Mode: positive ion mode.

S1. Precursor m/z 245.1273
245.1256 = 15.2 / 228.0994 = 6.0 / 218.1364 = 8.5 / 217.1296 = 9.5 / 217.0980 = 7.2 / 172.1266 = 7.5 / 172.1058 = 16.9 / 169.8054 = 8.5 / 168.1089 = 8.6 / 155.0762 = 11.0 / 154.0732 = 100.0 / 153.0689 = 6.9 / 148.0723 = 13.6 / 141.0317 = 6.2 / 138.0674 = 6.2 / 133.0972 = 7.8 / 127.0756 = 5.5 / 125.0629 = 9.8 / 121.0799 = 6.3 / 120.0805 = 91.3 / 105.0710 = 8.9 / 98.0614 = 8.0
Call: Ion C14H17N2O2+, likely [M+H]+ of C14H16N2O2; structure open. Likely class: Carboxylic acids and derivatives. RT = 3.0 min.
Annotated peaks: 120.0805 = C8H10N+ (C6H7NO2 lost); 127.0756 = C7H11O2+ (C7H6N2 lost); 153.0689 = C12H9+ (C2H8N2O2 lost); 217.0980 = C12H13N2O2+ (C2H4 lost); 228.0994 = C14H14NO2+ (NH3 lost); 245.1256 = C14H17N2O2+ (precursor)
Chance of each structure for C14H16N2O2 [M+H]+: 0.25 cyclo(L-Phe-D-Pro), O=C1NC(Cc2ccccc2)C(=O)N2CCCC12; 0.75 something else

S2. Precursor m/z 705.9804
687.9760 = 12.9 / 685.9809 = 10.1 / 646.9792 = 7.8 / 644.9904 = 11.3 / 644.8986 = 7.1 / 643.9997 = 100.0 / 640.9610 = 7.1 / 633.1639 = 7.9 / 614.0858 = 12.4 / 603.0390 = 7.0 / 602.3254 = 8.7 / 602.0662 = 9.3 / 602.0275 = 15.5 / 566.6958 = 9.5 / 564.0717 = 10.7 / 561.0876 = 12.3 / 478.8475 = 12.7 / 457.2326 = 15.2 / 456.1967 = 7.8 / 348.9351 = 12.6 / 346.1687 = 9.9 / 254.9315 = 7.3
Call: Ion C18H21BrF3KN5O14+; neutral C18H21BrF3N5O14, RDBE 9; structure open. RT = 3.8 min.
Annotated peaks: 561.0876 = C17H20F3N4O14+ (CHBrKN lost); 644.9904 = C17H21BrF2KN4O13+ (CFNO lost); 685.9809 = C18H20BrF2KN5O14+ (HF lost); 687.9760 = C18H19BrF3KN5O13+ (H2O lost)

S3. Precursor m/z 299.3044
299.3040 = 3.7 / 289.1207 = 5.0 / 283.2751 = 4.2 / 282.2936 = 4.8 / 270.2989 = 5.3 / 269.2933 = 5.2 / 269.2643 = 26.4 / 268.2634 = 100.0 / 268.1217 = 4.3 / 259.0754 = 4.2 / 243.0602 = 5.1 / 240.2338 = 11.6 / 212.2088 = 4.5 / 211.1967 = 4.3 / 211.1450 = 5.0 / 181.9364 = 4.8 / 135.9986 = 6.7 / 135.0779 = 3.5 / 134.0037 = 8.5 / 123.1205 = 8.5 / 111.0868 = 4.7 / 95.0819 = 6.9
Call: Ion C18H39N2O+, likely [M+H]+ of C18H38N2O; structure open. RT = 5.5 min.
Annotated peaks: 268.2634 = C17H34NO+ (CH5N lost); 269.2933 = C17H37N2+ (CH2O lost); 283.2751 = C17H35N2O+ (CH4 lost); 299.3040 = C18H39N2O+ (precursor)

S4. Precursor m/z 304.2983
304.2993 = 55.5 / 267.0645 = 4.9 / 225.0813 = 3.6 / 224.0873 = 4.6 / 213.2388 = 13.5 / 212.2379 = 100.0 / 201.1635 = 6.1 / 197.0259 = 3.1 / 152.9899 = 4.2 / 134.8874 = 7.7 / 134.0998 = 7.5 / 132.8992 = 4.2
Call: Ion formula C21H38N+; adduct and structure open. Likely class: Benzene and substituted derivatives. RT = 5.9 min.
Annotated peaks: 212.2379 = C14H30N+ (C7H8 lost); 304.2993 = C21H38N+ (precursor)

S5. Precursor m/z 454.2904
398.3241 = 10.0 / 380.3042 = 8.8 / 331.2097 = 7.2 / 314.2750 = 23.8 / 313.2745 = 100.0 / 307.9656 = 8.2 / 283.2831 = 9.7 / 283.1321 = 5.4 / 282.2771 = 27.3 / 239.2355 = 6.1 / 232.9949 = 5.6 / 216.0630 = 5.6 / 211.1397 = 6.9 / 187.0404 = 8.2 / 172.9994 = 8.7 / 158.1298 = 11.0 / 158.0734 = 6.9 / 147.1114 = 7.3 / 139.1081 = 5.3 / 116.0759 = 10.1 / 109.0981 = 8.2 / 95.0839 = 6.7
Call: LPE 16:0, C21H44NO7P, [M+H]+; lysophosphatidylethanolamine by its class-specific fragments. RT = 6.0 min.
Annotated peaks: 95.0839 = C7H11+; 172.9994 = C6H6O4P+; 216.0630 = C5H15NO6P+; 239.2355 = C16H31O+; 282.2771 = C18H36NO+ (C3H9O6P lost); 283.1321 = C11H24O6P+ (C10H21NO lost); 313.2745 = C19H37O3+ (C2H8NO4P lost)

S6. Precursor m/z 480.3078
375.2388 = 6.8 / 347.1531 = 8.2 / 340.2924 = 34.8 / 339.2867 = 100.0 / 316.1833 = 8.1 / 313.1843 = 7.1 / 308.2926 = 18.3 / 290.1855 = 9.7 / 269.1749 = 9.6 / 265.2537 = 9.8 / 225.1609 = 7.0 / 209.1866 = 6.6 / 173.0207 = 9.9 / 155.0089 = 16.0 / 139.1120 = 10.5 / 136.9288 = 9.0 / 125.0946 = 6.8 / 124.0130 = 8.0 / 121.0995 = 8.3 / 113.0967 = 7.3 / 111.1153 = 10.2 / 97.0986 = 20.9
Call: [M+H]+ of LPE 18:1, C23H46NO7P (rule-based lipid annotation). RT = 6.1 min.
Annotated peaks: 111.1153 = C8H15+; 113.0967 = C7H13O+; 121.0995 = C9H13+; 125.0946 = C8H13O+; 139.1120 = C9H15O+; 155.0089 = C3H8O5P+; 173.0207 = C3H10O6P+; 225.1609 = C10H26O3P+; 265.2537 = C18H33O+; 269.1749 = C15H25O4+; 290.1855 = C14H29NO3P+ (C9H18O4 lost); 308.2926 = C20H38NO+ (C3H9O6P lost); 339.2867 = C21H39O3+ (C2H8NO4P lost)

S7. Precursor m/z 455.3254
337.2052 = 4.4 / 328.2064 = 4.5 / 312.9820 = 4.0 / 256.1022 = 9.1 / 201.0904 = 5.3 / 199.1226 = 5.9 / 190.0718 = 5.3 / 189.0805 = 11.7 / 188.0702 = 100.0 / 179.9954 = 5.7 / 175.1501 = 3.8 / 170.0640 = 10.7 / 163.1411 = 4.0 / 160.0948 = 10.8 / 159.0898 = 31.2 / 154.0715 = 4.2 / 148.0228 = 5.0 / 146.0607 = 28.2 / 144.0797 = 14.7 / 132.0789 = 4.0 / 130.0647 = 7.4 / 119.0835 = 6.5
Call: Ion C28H43N2O3+, likely [M+H]+ of C28H42N2O3; structure open. Likely class: Carboxylic acids and derivatives. RT = 7.4 min.
Annotated peaks: 130.0647 = C9H8N+; 144.0797 = C10H10N+; 146.0607 = C9H8NO+; 188.0702 = C11H10NO2+; 199.1226 = C13H15N2+; 201.0904 = C13H13O2+

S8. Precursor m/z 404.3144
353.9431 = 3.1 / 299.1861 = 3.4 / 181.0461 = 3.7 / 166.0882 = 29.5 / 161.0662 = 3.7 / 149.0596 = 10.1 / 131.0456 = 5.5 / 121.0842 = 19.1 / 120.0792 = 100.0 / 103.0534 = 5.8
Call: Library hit: Phe-C16:0; C25H41NO3; [M+H]+; CCCCCCCCCCCCCCCC(=O)NC(Cc1ccccc1)C(=O)O. The spectrum does not separate it from FA 16:0 amide of phenylalanine. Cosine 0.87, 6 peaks. RT = 7.7 min.
Annotated peaks: 103.0534 = C8H7+; 120.0792 = C8H10N+; 149.0596 = C9H9O2+

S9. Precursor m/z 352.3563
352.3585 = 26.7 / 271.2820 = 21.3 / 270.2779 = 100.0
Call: Ion C23H46NO+, likely [M+H]+ of C23H45NO; structure open. RT = 8.5 min.
Annotated peaks: 270.2779 = C17H36NO+ (C6H10 lost); 352.3585 = C23H46NO+ (precursor)
Chance of each structure for C23H45NO [M+H]+: 0.25 N-cyclohexylheptadecanamide, CCCCCCCCCCCCCCCCC(=O)NC1CCCCC1; 0.04 CCCCCCCCCCCCCCCC(=O)N(C)C1CCCCC1 (in silico); 0.71 something else

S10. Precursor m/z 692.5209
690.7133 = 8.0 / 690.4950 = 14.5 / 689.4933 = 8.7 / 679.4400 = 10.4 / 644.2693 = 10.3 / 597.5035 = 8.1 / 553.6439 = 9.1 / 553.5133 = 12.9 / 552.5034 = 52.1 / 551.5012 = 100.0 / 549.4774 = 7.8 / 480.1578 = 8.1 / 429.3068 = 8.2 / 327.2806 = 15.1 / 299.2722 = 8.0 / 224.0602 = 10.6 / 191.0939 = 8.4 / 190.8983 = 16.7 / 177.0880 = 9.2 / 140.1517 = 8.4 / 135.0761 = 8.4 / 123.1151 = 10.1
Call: PE 32:0, C37H74NO8P, [M+H]+; phosphatidylethanolamine by its class-specific fragments. Only the total of carbons and double bonds is known. RT = 9.0 min.
Annotated peaks: 299.2722 = C22H35+; 551.5012 = C35H67O4+ (C2H8NO4P lost)

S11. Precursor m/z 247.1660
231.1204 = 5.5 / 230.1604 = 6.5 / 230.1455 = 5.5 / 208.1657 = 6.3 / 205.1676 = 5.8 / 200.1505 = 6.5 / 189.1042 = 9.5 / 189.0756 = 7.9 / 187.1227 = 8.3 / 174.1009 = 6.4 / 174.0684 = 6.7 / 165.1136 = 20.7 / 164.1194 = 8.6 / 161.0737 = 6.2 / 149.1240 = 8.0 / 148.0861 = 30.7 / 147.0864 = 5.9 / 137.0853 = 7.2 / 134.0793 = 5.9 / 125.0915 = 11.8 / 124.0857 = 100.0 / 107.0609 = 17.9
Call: Ion formula C12H19N6+; adduct and structure open. RT = 12.3 min.
Annotated peaks: 107.0609 = C6H7N2+ (C6H12N4 lost); 124.0857 = C6H10N3+ (C6H9N3 lost); 148.0861 = C8H10N3+ (C4H9N3 lost); 165.1136 = C8H13N4+ (C4H6N2 lost); 174.1009 = C10H12N3+ (C2H7N3 lost)

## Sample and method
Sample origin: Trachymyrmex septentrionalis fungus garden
MS platform: maXis
Material: fungus garden
Method: C18 UHPLC, maXis Q-TOF ESI
Extract: DCM:MeOH 2:1
Study: 20180213 NSF FGA metadata MassIVE
Tags: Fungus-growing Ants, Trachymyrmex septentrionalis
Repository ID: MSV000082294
